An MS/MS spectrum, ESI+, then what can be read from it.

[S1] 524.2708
70.0658 135 C4H8N+
86.0970 59 C5H12N+
230.9140 44
254.1410 36
277.7047 40
292.2007 41 C14H27N3NaO2+
300.0091 39
338.2048 48 C12H28N5O6+ (C10H11NaO2 lost)
343.3981 38
358.2431 40
363.1923 62
365.7514 50
395.2290 467 C17H32N4NaO5+ (C5H7NO3 lost)
396.2308 72
467.1534 189
499.9686 37
524.2714 999 C22H39N5NaO8+ precursor
Call: Likely formula C22H39N5O8 ([M+Na]+, ion C22H39N5NaO8+). Another ion of the same compound would help confirm this. (p = 0.92). RT 5.8 min.

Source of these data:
Source: Cyrtopodium glutiniferum
Mass spectrometer: Q Exactive Plus
Preparation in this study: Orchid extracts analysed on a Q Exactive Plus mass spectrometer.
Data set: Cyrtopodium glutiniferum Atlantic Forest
